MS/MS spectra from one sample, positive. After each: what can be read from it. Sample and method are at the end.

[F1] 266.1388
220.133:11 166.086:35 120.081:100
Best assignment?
Composition C14H20NO4+; not identified further. Retention 2.4 min.
Annotated peaks: 220.133 C13H18NO2+ (loss of CH2O2) | 166.086 C9H12NO2+ (loss of C5H8O2) | 120.081 C8H10N+ (loss of C6H10O4)

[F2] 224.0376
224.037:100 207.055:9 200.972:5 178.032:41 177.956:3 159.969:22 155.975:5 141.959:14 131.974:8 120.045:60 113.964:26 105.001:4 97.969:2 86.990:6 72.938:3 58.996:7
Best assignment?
Dihydroaeruginoic acid, O=C(O)C1CSC(c2ccccc2O)=N1; C10H9NO3S, [M+H]+. No standard was run. Retention 2.5 min.
Annotated peaks: 224.037 C10H10NO3S+ precursor | 178.032 C9H8NOS+ (loss of CH2O2) | 141.959 C4NO3S+ (loss of C6H10) | 131.974 C3H2NO3S+ (loss of C7H8) | 120.045 C7H6NO+ (loss of C3H4O2S) | 113.964 C3NO2S+ (loss of C7H10O) | 105.001 C3H5O2S+ (loss of C7H5NO) | 97.969 C3NOS+ (loss of C7H10O2) | 86.990 C3H3OS+ (loss of C7H7NO2) | 58.996 C2H3S+ (loss of C8H7NO3)
Ranked candidates for C10H9NO3S [M+H]+: Dihydroaeruginoic acid, O=C(O)C1CSC(c2ccccc2O)=N1 (0.91) | something else (0.09)

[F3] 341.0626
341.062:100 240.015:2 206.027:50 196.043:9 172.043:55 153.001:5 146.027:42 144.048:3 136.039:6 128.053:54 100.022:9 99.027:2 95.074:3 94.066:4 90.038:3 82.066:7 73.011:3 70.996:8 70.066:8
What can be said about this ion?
Likely formula C14H16N2O4S2 ([M+H]+, ion C14H17N2O4S2+). Retention 2.5 min.
Annotated peaks: 341.062 C14H17N2O4S2+ precursor | 240.015 C10H10NO2S2+ (loss of C4H7NO2) | 206.027 C10H8NO2S+ (loss of C4H9NO2S) | 196.043 C9H10NO2S+ (loss of C5H7NO2S) | 172.043 C7H10NO2S+ (loss of C7H7NO2S) | 153.001 C7H5O2S+ (loss of C7H12N2O2S) | 146.027 C5H8NO2S+ (loss of C9H9NO2S) | 144.048 C6H10NOS+ (loss of C8H7NO3S) | 136.039 C7H6NO2+ | 128.053 C6H10NS+ | 100.022 C4H6NS+ | 99.027 C5H7S+ | 94.066 C6H8N+ | 90.038 C3H8NS+ | 82.066 C5H8N+ | 73.011 C3H5S+ | 70.996 C3H3S+ | 70.066 C4H8N+

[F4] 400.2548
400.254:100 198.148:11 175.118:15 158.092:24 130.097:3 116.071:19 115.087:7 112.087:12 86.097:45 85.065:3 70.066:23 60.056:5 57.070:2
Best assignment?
Likely formula C18H33N5O5 ([M+H]+, ion C18H34N5O5+). Retention 2.3 min.
Annotated peaks: 400.254 C18H34N5O5+ precursor | 198.148 C11H20NO2+ | 175.118 C6H15N4O2+ | 158.092 C6H12N3O2+ | 130.097 C5H12N3O+ | 116.071 C5H10NO2+ | 115.087 C5H11N2O+ | 112.087 C5H10N3+ | 86.097 C5H12N+ | 85.065 C5H9O+ | 70.066 C4H8N+ | 57.070 C4H9+

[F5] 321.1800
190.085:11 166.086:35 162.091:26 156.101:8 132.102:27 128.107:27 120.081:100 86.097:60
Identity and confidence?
Likely formula C17H24N2O4 ([M+H]+, ion C17H25N2O4+). Retention 2.4 min.
Annotated peaks: 190.085 C11H12NO2+ (loss of C6H13NO2) | 166.086 C9H12NO2+ (loss of C8H13NO2) | 162.091 C10H12NO+ (loss of C7H13NO3) | 156.101 C8H14NO2+ (loss of C9H11NO2) | 132.102 C6H14NO2+ (loss of C11H11NO2) | 128.107 C7H14NO+ (loss of C10H11NO3) | 120.081 C8H10N+ | 86.097 C5H12N+
Ranked candidates for C17H24N2O4 [M+H]+: CC(=O)NC(Cc1ccccc1)C(=O)NC(CC(C)C)C(=O)O (0.45) | CC(=O)NC(CC(C)C)C(=O)NC(Cc1ccccc1)C(=O)O (0.09) | something else (0.46)

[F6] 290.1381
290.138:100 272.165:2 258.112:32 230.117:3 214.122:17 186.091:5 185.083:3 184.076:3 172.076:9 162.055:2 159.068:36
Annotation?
Composition C16H20NO4+; not identified further. Retention 2.3 min.
Annotated peaks: 290.138 C16H20NO4+ precursor | 258.112 C15H16NO3+ (loss of CH4O) | 230.117 C14H16NO2+ (loss of C2H4O2) | 214.122 C14H16NO+ (loss of C2H4O3) | 186.091 C12H12NO+ (loss of C4H8O3) | 184.076 C12H10NO+ (loss of C4H10O3) | 172.076 C11H10NO+ (loss of C5H10O3) | 162.055 C9H8NO2+ (loss of C7H12O2) | 159.068 C10H9NO+•

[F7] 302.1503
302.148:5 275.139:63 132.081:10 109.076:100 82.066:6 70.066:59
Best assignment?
Likely formula C16H19N3O3 ([M+H]+, ion C16H20N3O3+). Retention 2.5 min.
Annotated peaks: 302.148 C16H20N3O3+ precursor | 275.139 C15H19N2O3+ (loss of HCN) | 132.081 C9H10N+ (loss of C7H10N2O3) | 109.076 C6H9N2+ (loss of C10H11NO3) | 82.066 C5H8N+ | 70.066 C4H8N+
Ranked candidates for C16H19N3O3 [M+H]+: N#CCN1CCCC1C(=O)NC(Cc1ccccc1)C(=O)O (in silico) (0.20) | something else (0.80)

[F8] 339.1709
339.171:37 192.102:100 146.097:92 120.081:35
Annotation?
Composition C20H23N2O3+; not identified further. Retention 2.4 min.
Annotated peaks: 339.171 C20H23N2O3+ precursor | 192.102 C11H14NO2+ (loss of C9H9NO) | 146.097 C10H12N+ (loss of C10H11NO3) | 120.081 C8H10N+
Ranked candidates for C20H22N2O3 [M+H]+: CC(NC(Cc1ccccc1)C(=O)O)C(=O)N1CCc2ccccc21 (in silico) (0.13) | something else (0.87)

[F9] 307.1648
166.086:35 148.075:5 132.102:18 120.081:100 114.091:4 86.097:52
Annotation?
Likely formula C16H22N2O4 ([M+H]+, ion C16H23N2O4+). Retention 2.3 min.
Annotated peaks: 166.086 C9H12NO2+ (loss of C7H11NO2) | 148.075 C9H10NO+ (loss of C7H13NO3) | 132.102 C6H14NO2+ (loss of C10H9NO2) | 120.081 C8H10N+ (loss of C8H13NO4) | 114.091 C6H12NO+ (loss of C10H11NO3) | 86.097 C5H12N+

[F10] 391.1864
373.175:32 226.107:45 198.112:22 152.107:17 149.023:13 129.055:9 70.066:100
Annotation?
Likely formula C20H26N2O6 ([M+H]+, ion C20H27N2O6+). Retention 2.4 min.
Annotated peaks: 373.175 C20H25N2O5+ (loss of H2O) | 226.107 C11H16NO4+ (loss of C9H11NO2) | 198.112 C10H16NO3+ (loss of C10H11NO3) | 152.107 C9H14NO+ | 149.023 C8H5O3+ | 129.055 C6H9O3+ | 70.066 C4H8N+

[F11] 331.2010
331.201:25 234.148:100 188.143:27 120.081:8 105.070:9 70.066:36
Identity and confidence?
Composition C19H27N2O3+; not identified further. Retention 2.3 min.
Annotated peaks: 331.201 C19H27N2O3+ precursor | 234.148 C14H20NO2+ (loss of C5H7NO) | 188.143 C13H18N+ (loss of C6H9NO3) | 120.081 C8H10N+ | 105.070 C8H9+ | 70.066 C4H8N+

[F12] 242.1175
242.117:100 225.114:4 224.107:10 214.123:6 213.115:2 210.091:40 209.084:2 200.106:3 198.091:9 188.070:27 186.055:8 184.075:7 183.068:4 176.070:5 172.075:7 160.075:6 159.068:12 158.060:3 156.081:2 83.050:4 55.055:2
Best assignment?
Composition C15H16NO2+; not identified further. Retention 2.5 min.
Annotated peaks: 242.117 C15H16NO2+ precursor | 224.107 C15H14NO+ (loss of H2O) | 214.123 C14H16NO+ (loss of CO) | 210.091 C14H12NO+ (loss of CH4O) | 200.106 C13H14NO+ (loss of C2H2O) | 198.091 C13H12NO+ (loss of C2H4O) | 188.070 C11H10NO2+ (loss of C4H6) | 186.055 C11H8NO2+ (loss of C4H8) | 184.075 C12H10NO+ (loss of C3H6O) | 183.068 C12H9NO+• | 176.070 C10H10NO2+ (loss of C5H6) | 172.075 C11H10NO+ (loss of C4H6O) | 160.075 C10H10NO+ (loss of C5H6O) | 159.068 C10H9NO+• | 158.060 C10H8NO+ (loss of C5H8O) | 156.081 C11H10N+ (loss of C4H6O2) | 83.050 C5H7O+ (loss of C10H9NO) | 55.055 C4H7+ (loss of C11H9NO2)

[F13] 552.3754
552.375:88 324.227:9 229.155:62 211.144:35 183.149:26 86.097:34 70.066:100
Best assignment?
Likely formula C28H49N5O6 ([M+H]+, ion C28H50N5O6+). Retention 2.3 min.
Annotated peaks: 552.375 C28H50N5O6+ precursor | 324.227 C17H30N3O3+ | 229.155 C11H21N2O3+ | 211.144 C11H19N2O2+ | 183.149 C10H19N2O+ | 86.097 C5H12N+ | 70.066 C4H8N+
Ranked candidates for C28H49N5O6 [M+H]+: CC(C)CC(N)C(=O)N1CCCC1C(=O)NC(CC(C)C)C(=O)N1CCCC1C(=O)NC(CC(C)C)C(=O)O (0.22) | CCC(C)C(N)C(=O)N1CCCC1C(=O)NC(C(=O)N1CCCC1C(=O)NC(C(=O)O)C(C)CC)C(C)CC (in silico) (0.14) | something else (0.64)

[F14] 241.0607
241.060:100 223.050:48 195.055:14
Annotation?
Likely formula C13H8N2O3 ([M+H]+, ion C13H9N2O3+). Retention 2.3 min.
Annotated peaks: 241.060 C13H9N2O3+ precursor | 223.050 C13H7N2O2+ (loss of H2O) | 195.055 C12H7N2O+ (loss of CH2O2)

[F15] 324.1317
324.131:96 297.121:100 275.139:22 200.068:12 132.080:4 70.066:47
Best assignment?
Likely formula C16H19N3O3 ([M+Na]+, ion C16H19N3NaO3+). Retention 2.5 min.
Annotated peaks: 324.131 C16H19N3NaO3+ precursor | 297.121 C15H18N2NaO3+ (loss of HCN) | 275.139 C15H19N2O3+ (loss of CNNa) | 200.068 C10H11NNaO2+ (loss of C6H8N2O) | 132.080 C9H10N+ (loss of C7H9N2NaO3) | 70.066 C4H8N+

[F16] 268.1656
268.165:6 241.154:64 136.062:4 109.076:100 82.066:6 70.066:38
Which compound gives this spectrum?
Likely formula C13H21N3O3 ([M+H]+, ion C13H22N3O3+). Retention 2.4 min.
Annotated peaks: 268.165 C13H22N3O3+ precursor | 241.154 C12H21N2O3+ (loss of HCN) | 109.076 C6H9N2+ (loss of C7H13NO3) | 82.066 C5H8N+ (loss of C8H14N2O3) | 70.066 C4H8N+ (loss of C9H14N2O3)
Ranked candidates for C13H21N3O3 [M+H]+: CC(C)CC(NC(=O)C1CCCN1CC#N)C(=O)O (in silico) (0.13) | something else (0.87)

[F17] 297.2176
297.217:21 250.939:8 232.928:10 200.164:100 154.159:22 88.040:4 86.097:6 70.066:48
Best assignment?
Composition C16H29N2O3+; not identified further. Retention 2.2 min.
Annotated peaks: 297.217 C16H29N2O3+ precursor | 200.164 C11H22NO2+ (loss of C5H7NO) | 154.159 C10H20N+ (loss of C6H9NO3) | 88.040 C3H6NO2+ | 86.097 C5H12N+ | 70.066 C4H8N+

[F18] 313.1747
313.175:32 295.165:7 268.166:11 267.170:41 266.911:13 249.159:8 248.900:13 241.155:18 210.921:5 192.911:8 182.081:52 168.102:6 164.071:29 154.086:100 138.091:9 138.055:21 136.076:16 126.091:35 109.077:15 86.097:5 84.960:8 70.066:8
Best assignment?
Likely formula C15H24N2O5 ([M+H]+, ion C15H25N2O5+). Retention 2.4 min.
Annotated peaks: 313.175 C15H25N2O5+ precursor | 295.165 C15H23N2O4+ (loss of H2O) | 267.170 C14H23N2O3+ (loss of CH2O2) | 249.159 C14H21N2O2+ (loss of CH2O2 + H2O) | 241.155 C12H21N2O3+ (loss of C3H4O2) | 182.081 C9H12NO3+ (loss of C6H13NO2) | 168.102 C9H14NO2+ (loss of C6H11NO3) | 164.071 C9H10NO2+ (loss of C6H15NO3) | 154.086 C8H12NO2+ (loss of C7H13NO3) | 138.091 C8H12NO+ (loss of C7H13NO4) | 138.055 C7H8NO2+ (loss of C8H17NO3) | 136.076 C8H10NO+ (loss of C7H15NO4) | 126.091 C7H12NO+ (loss of C8H13NO4) | 109.077 C6H9N2+ | 86.097 C5H12N+ | 70.066 C4H8N+

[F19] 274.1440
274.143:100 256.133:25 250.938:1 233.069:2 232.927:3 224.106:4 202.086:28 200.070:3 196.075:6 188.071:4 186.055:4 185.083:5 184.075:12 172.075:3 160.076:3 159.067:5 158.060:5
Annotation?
C16H20NO3+ fits the precursor and fragments; [M+H]+ of C16H19NO3. Structure not assigned. Retention 2.2 min.
Annotated peaks: 274.143 C16H20NO3+ precursor | 256.133 C16H18NO2+ (loss of H2O) | 224.106 C15H14NO+ (loss of CH6O2) | 202.086 C12H12NO2+ (loss of C4H8O) | 200.070 C12H10NO2+ (loss of C4H10O) | 196.075 C13H10NO+ (loss of C3H10O2) | 188.071 C11H10NO2+ (loss of C5H10O) | 186.055 C11H8NO2+ (loss of C5H12O) | 185.083 C12H11NO+• | 184.075 C12H10NO+ (loss of C4H10O2) | 172.075 C11H10NO+ (loss of C5H10O2) | 160.076 C10H10NO+ (loss of C6H10O2) | 159.067 C10H9NO+• | 158.060 C10H8NO+ (loss of C6H12O2)

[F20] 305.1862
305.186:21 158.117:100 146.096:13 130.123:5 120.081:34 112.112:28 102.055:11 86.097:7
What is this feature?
Composition C17H25N2O3+; not identified further. Retention 2.4 min.
Annotated peaks: 305.186 C17H25N2O3+ precursor | 158.117 C8H16NO2+ (loss of C9H9NO) | 146.096 C10H12N+ (loss of C7H13NO3) | 130.123 C7H16NO+ (loss of C10H9NO2) | 120.081 C8H10N+ (loss of C9H15NO3) | 112.112 C7H14N+ (loss of C10H11NO3) | 102.055 C4H8NO2+ | 86.097 C5H12N+
Ranked candidates for C17H24N2O3 [M+H]+: CC(C)CC(NC(C)C(=O)N1CCc2ccccc21)C(=O)O (in silico) (0.07) | Ethylaminobenzylmethylcarbonyl group, CCCCC(C(=O)O)N1CCNC(Cc2ccccc2)C1=O (0.07) | something else (0.86)

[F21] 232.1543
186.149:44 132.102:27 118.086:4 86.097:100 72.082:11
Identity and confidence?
Composition C11H22NO4+; not identified further. Retention 2.3 min.
Annotated peaks: 186.149 C10H20NO2+ (loss of CH2O2) | 132.102 C6H14NO2+ (loss of C5H8O2) | 118.086 C5H12NO2+ (loss of C6H10O2) | 86.097 C5H12N+ (loss of C6H10O4) | 72.082 C4H10N+ (loss of C7H12O4)

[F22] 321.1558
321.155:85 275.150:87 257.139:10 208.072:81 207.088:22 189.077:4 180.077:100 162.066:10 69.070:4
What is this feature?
Likely formula C15H20N4O4 ([M+H]+, ion C15H21N4O4+). Retention 2.4 min.
Annotated peaks: 321.155 C15H21N4O4+ precursor | 275.150 C14H19N4O2+ (loss of CH2O2) | 257.139 C14H17N4O+ (loss of CH2O2 + H2O) | 208.072 C9H10N3O3+ (loss of C6H11NO) | 207.088 C9H11N4O2+ (loss of C6H10O2) | 189.077 C9H9N4O+ (loss of C6H12O3) | 180.077 C8H10N3O2+ (loss of C7H11NO2) | 162.066 C8H8N3O+ (loss of C7H13NO3) | 69.070 C5H9+
Ranked candidates for C15H20N4O4 [M+H]+: CCC(C)C(NC(=O)c1cc(=O)c2c(C)nn(C)c2[nH]1)C(=O)O (in silico) (0.10) | CCC(C)C(NC(=O)c1cc(C)nc2c1c(=O)[nH]n2C)C(=O)O (in silico) (0.05) | something else (0.85)

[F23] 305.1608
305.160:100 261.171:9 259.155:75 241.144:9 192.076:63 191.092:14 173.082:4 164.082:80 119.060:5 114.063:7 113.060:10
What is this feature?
Ion formula probably C15H21N4O3+. Retention 2.3 min.
Annotated peaks: 305.160 C15H21N4O3+ precursor | 261.171 C14H21N4O+ (loss of CO2) | 259.155 C14H19N4O+ (loss of CH2O2) | 241.144 C14H17N4+ (loss of CH2O2 + H2O) | 192.076 C9H10N3O2+ (loss of C6H11NO) | 191.092 C9H11N4O+ (loss of C6H10O2) | 173.082 C9H9N4+ (loss of C6H12O3) | 164.082 C8H10N3O+ (loss of C7H11NO2) | 119.060 C7H7N2+ (loss of C8H14N2O3) | 113.060 C6H9O2+ (loss of C9H12N4O)

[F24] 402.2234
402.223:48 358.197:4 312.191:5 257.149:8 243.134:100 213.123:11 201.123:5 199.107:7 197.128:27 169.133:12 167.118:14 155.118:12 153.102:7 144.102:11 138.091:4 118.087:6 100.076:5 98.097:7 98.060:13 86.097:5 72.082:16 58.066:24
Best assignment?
Likely formula C18H31N3O7 ([M+H]+, ion C18H32N3O7+). Likely class: Carboxylic acids and derivatives. Retention 2.3 min.
Annotated peaks: 402.223 C18H32N3O7+ precursor | 358.197 C16H28N3O6+ (loss of C2H4O) | 257.149 C12H21N2O4+ (loss of C6H11NO3) | 243.134 C11H19N2O4+ (loss of C7H13NO3) | 213.123 C10H17N2O3+ (loss of C8H15NO4) | 201.123 C9H17N2O3+ | 199.107 C9H15N2O3+ | 197.128 C10H17N2O2+ | 169.133 C9H17N2O+ | 167.118 C9H15N2O+ | 155.118 C8H15N2O+ | 153.102 C8H13N2O+ | 144.102 C7H14NO2+ | 138.091 C8H12NO+ | 118.087 C5H12NO2+ | 100.076 C5H10NO+ | 98.097 C6H12N+ | 98.060 C5H8NO+ | 86.097 C5H12N+ | 72.082 C4H10N+ | 58.066 C3H8N+

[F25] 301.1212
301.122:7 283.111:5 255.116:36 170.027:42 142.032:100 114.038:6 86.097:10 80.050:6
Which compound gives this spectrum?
Likely formula C13H20N2O4S ([M+H]+, ion C13H21N2O4S+). Likely class: Carboxylic acids and derivatives. Retention 2.3 min.
Annotated peaks: 301.122 C13H21N2O4S+ precursor | 283.111 C13H19N2O3S+ (loss of H2O) | 255.116 C12H19N2O2S+ (loss of CH2O2) | 170.027 C7H8NO2S+ (loss of C6H13NO2) | 142.032 C6H8NOS+ (loss of C7H13NO3) | 114.038 C5H8NS+ (loss of C8H13NO4) | 86.097 C5H12N+ | 80.050 C5H6N+

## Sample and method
Organism: Pseudomonas aeruginosa
Instrument: Q Exactive Focus
Preparation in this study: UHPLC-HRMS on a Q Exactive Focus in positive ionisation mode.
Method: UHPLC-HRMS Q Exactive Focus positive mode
Strain: PA14
Genotype: wild type
Study: PA M1 PA14 dataset workshop material
